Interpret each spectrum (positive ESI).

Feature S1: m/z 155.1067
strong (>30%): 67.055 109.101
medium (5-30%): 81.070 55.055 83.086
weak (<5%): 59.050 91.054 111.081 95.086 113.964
Assigned ions: 109.101 C8H13+, 81.070 C6H9+, 67.055 C5H7+. Composition C9H15O2+; not identified further. RT 521 s.

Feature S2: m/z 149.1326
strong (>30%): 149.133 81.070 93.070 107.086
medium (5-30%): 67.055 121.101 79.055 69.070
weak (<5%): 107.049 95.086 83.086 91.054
Fragment formulas: 121.101 C9H13+, 107.086 C8H11+, 93.070 C7H9+, 81.070 C6H9+, 79.055 C6H7+, 67.055 C5H7+. Composition C11H17+; not identified further. RT 522 s.

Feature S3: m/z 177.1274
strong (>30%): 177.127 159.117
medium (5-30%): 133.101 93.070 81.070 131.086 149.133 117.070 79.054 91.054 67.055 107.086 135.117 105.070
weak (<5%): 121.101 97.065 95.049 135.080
Fragment formulas: 159.117 C12H15+, 149.133 C11H17+, 133.101 C10H13+, 131.086 C10H11+, 93.070 C7H9+, 81.070 C6H9+. Composition C12H17O+; not identified further. RT 524 s.

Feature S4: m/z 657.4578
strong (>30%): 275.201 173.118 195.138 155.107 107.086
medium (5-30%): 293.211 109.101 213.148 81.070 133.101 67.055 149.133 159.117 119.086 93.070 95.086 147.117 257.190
Main product ions: 293.211 C18H29O3+, 275.201 C18H27O2+, 195.138 C12H19O2+, 173.118 C9H17O3+, 155.107 C9H15O2+, 107.086 C8H11+. Composition C36H65O10+; not identified further. Class: Fatty Acyls. RT 523 s.

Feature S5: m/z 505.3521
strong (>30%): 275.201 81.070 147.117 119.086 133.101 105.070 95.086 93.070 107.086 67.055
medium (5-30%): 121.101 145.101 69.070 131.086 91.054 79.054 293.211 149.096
Composition C30H49O6+; not identified further. RT 525 s.

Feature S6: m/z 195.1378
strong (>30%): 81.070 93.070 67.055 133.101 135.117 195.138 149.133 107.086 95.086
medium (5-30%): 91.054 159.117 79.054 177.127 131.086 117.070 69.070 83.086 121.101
Composition C12H19O2+; not identified further. RT 521 s.

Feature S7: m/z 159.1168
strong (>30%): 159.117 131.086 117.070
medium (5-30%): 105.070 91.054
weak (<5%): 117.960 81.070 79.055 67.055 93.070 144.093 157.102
Fragments: 131.086 C10H11+, 117.070 C9H9+, 105.070 C8H9+, 91.054 C7H7+, 81.070 C6H9+, 79.055 C6H7+. Composition C12H15+; not identified further. RT 524 s.

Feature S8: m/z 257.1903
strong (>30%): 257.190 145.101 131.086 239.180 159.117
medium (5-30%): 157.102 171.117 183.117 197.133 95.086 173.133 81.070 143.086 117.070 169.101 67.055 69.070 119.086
Main product ions: 145.101 C11H13+, 131.086 C10H11+. Composition C18H25O+; not identified further. RT 522 s.

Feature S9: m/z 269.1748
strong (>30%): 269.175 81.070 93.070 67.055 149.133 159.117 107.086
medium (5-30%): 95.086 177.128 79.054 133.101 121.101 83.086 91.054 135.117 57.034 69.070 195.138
Composition C15H25O4+; not identified further. RT 524 s.

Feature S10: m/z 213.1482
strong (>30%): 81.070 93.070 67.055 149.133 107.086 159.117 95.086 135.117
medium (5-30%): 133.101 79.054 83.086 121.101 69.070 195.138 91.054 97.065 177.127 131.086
Composition C12H21O3+; not identified further. RT 522 s.

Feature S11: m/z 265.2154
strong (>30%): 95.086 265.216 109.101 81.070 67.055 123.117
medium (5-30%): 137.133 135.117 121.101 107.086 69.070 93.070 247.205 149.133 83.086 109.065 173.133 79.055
Composition C17H29O2+; not identified further. RT 524 s.

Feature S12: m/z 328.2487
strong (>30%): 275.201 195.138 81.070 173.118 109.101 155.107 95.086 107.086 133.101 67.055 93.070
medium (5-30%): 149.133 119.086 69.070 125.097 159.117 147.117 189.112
Fragment formulas: 275.201 C18H27O2+, 195.138 C12H19O2+, 173.118 C9H17O3+, 81.070 C6H9+. Composition C18H34NO4+; not identified further. RT 523 s.

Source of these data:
Species: Bacteroides thetaiotaomicron
MS platform: Q Exactive
Strain: VPI-5482
Extract: C18 SPE, methanol-water (1:1)
Time: 0 h
Medium: PSB
Treatment: Tomato extract
Method: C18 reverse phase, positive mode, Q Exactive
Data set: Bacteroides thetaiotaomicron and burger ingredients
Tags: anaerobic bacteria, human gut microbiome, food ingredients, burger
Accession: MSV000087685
